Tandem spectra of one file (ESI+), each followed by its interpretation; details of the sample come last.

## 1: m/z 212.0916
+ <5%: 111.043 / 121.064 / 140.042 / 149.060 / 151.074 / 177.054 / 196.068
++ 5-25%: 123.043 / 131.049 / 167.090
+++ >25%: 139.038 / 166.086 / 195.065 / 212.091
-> [M+H]+, C10H13NO4, CC(N)(Cc1ccc(O)c(O)c1)C(=O)O, methyldopa [level 2]. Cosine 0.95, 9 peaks. Retention 31 s.
Annotated peaks: 111.043: C6H7O2+ from *c1ccc(O)c(O)c1; 123.043: C7H7O2+ from *Cc1ccc(O)c(O)c1; 131.049: C9H7O+ (loss of CH7NO3); 139.038: C7H7O3+ (loss of C3H7NO); 149.060: C9H9O2+ (loss of CH5NO2); 151.074: C9H11O2+ (loss of CH3NO2); 166.086: C9H12NO2+ (loss of CH2O2); 177.054: C10H9O3+ (loss of H2O + NH3); 195.065: C10H11O4+ (loss of NH3); 212.091: precursor

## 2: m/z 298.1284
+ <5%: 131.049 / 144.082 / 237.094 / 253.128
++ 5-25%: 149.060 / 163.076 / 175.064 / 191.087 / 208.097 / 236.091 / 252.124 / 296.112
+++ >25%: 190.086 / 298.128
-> Best ion formula, uncertain: C14H20NO6+. Retention 31 s.
Ranked candidates for C14H19NO6 [M+H]+: COc1ccc(C=NC2C(O)OC(CO)C(O)C2O)cc1 0.10; other 0.90
Annotated peaks: 131.049: C9H7O+; 149.060: C9H9O2+; 163.076: C10H11O2+; 175.064: C10H9NO2+•; 190.086: C11H12NO2+; 208.097: C11H14NO3+ (loss of C3H6O3); 236.091: C12H14NO4+ (loss of C2H6O2); 252.124: C13H18NO4+ (loss of CH2O2); 298.128: precursor

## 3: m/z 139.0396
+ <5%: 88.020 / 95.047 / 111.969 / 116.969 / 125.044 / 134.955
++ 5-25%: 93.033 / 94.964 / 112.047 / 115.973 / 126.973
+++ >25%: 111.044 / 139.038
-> Ion formula C7H7O3+; adduct and structure open. May be an in-source fragment. Retention 33 s.
Annotated peaks: 93.033: C6H5O+ (loss of CH2O2); 111.044: C6H7O2+ (loss of CO); 139.038: precursor

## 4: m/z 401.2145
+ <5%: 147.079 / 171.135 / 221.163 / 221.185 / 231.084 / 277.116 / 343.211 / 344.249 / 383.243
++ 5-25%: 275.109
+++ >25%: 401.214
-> Likely formula C18H34O8 ([M+Na]+, ion C18H34NaO8+). Retention 296 s.
Ranked candidates for C18H34O8 [M+Na]+: CCCCCCCC(=O)OCCOCCOCCOCCOCC(=O)O 0.45; CCCCC(CC)C(=O)OCCOCCOCCOCCOCC(=O)O 0.19; other 0.36
Annotated peaks: 147.079: C10H11O+; 275.109: C10H20NaO7+; 343.211: C18H31O6+ (loss of H3NaO2); 401.214: precursor

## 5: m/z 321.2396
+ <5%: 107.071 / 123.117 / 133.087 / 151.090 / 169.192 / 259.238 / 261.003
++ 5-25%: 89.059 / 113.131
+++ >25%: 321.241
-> Ion formula C18H34NaO3+; adduct and structure open. Another ion of the same compound would help confirm this. Retention 399 s.
Annotated peaks: 123.117: C9H15+; 321.241: precursor

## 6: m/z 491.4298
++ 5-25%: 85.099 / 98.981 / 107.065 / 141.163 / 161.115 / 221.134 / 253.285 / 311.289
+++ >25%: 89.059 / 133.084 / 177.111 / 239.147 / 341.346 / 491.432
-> Likely formula C28H58O6 ([M+H]+, ion C28H59O6+). Retention 510 s.
Ranked candidates for C28H58O6 [M+H]+: 2-[2-[2-[2-(2-octadecoxyethoxy)ethoxy]ethoxy]ethoxy]ethanol, CCCCCCCCCCCCCCCCCCOCCOCCOCCOCCOCCO 0.46; other 0.54
Annotated peaks: 141.163: C10H21+; 239.147: C10H23O6+; 491.432: precursor

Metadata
Source: Homo sapiens
Acquired on: maXis
Study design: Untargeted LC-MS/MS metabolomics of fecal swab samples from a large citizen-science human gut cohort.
Material: feces
Extract: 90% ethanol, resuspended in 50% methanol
Clinical group: healthy
Dataset: AmericanGut3K dataset
Tags: Fecal
